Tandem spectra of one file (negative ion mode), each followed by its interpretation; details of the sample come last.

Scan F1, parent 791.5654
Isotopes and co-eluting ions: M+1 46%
97.0652:79[C6H9O-] 125.0964:999[C8H13O-] 187.0966:468[C9H15O4-] 243.1223:164[C12H19O5-] 253.2158:583[C16H29O2-] 255.2318:307[C16H31O2-] 261.1328:269[C12H21O6-] 281.7891:85 293.2109:678[C18H29O3-] 497.3464:328[C28H49O7-] 537.3405:338[C30H49O8-] 629.0084:90 691.4785:131[C40H67O9-] 791.5629:852[C46H79O10- precursor]
-> Ion formula C46H79O10-; adduct and structure open. RT = 3.5 min Collision energy 35.

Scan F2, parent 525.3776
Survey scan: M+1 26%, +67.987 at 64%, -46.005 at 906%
127.0759:53[C7H11O2-] 137.0601:437[C8H9O2-] 155.0705:90[C8H11O3-] 193.0860:270[C11H13O3-] 209.0726:43 211.0967:55[C11H15O4-] 240.0373:41 249.1227:43 281.2839:91[C19H37O-] 323.2956:54[C21H39O2-] 341.3046:459[C21H41O3-] 419.3512:999[C27H47O3-] 461.3597:63[C29H49O4- (CH2O2 + H2O lost)] 479.3716:152[C29H51O5- (CH2O2 lost)]
-> Ion formula C30H53O7-; adduct and structure open. RT = 3.5 min Collision energy 35.

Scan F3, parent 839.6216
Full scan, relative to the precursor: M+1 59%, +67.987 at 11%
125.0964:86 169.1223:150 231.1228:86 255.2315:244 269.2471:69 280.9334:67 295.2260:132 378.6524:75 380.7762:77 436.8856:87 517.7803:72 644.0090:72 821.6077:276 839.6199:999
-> Not annotated. RT = 3.7 min Collision energy 35.

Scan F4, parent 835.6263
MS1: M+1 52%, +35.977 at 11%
155.1069:158[C9H15O2-] 199.0966:44[C10H15O4-] 199.1327:25[C11H19O3-] 217.1070:29[C10H17O5-] 225.1122:45[C12H17O4-] 255.2314:104[C16H31O2-] 273.1333:44[C13H21O6-] 281.2471:163[C18H33O2-] 297.2420:147[C18H33O3-] 555.3897:71[C31H55O8-] 571.3842:53[C31H55O9-] 597.3969:25[C33H57O9-] 699.5599:43[C44H75O6-] 835.6268:999[C49H87O10- precursor]
-> Ion formula C49H87O10-; adduct and structure open. RT = 3.8 min Collision energy 35.

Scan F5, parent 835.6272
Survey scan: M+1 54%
155.1068:133[C9H15O2-] 171.1013:40[C9H15O3-] 181.1223:33[C11H17O2-] 199.0968:41[C10H15O4-] 217.1075:54[C10H17O5-] 255.2318:131[C16H31O2-] 281.2469:129[C18H33O2-] 291.1432:42[C13H23O7-] 297.2420:135[C18H33O3-] 555.3897:89[C31H55O8-] 571.3817:69[C31H55O9-] 597.3976:39[C33H57O9-] 647.3762:33 835.6261:999[C49H87O10- precursor]
-> Ion formula C49H87O10-; adduct and structure open. RT = 3.8 min Collision energy 35.

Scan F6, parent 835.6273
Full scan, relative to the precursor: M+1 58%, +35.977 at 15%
155.1068:111[C9H15O2-] 171.1018:28[C9H15O3-] 181.1225:39[C11H17O2-] 217.1068:36[C10H17O5-] 225.1118:50[C12H17O4-] 255.2314:124[C16H31O2-] 279.2317:34[C18H31O2-] 281.2469:78[C18H33O2-] 297.2417:153[C18H33O3-] 555.3876:87[C31H55O8-] 571.3834:72[C31H55O9-] 597.3994:37[C33H57O9-] 773.1403:20 835.6266:999[C49H87O10- precursor]
-> Ion formula C49H87O10-; adduct and structure open. RT = 3.9 min Collision energy 35.

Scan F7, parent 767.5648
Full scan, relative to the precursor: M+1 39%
125.0964:999[C8H13O-] 167.1722:131 187.0964:636[C9H15O4-] 225.9674:115 227.2002:397[C14H27O2-] 243.1233:192[C12H19O5-] 255.2313:440[C16H31O2-] 261.1327:303[C12H21O6-] 267.1950:299[C16H27O3-] 295.2260:561[C18H31O3-] 471.3304:354[C26H47O7-] 499.3624:326[C28H51O7-] 656.8840:137 749.5560:143[C44H77O9- (H2O lost)]
-> Ion formula C44H79O10-; adduct and structure open. RT = 3.9 min Collision energy 35.

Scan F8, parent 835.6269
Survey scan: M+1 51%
155.1068:76[C9H15O2-] 181.1223:103[C11H17O2-] 199.1329:27[C11H19O3-] 207.1017:56[C12H15O3-] 225.1118:86[C12H17O4-] 243.1216:39[C12H19O5-] 255.2316:270[C16H31O2-] 281.2473:60[C18H33O2-] 297.2421:270[C18H33O3-] 461.0962:28 555.3873:115[C31H55O8-] 699.5503:37[C44H75O6-] 740.1830:30 835.6263:999[C49H87O10- precursor]
-> Ion formula C49H87O10-; adduct and structure open. RT = 3.9 min Collision energy 35.

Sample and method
Source: Homo sapiens
Instrument: Obitrap ID-X Tribrid
Material: tibial bone
Decomposition stage: Skeletonised
Method: HILIC, negative ESI, metabolomics
Clinical group: deceased body donor
Time: 872 days post-mortem
Project: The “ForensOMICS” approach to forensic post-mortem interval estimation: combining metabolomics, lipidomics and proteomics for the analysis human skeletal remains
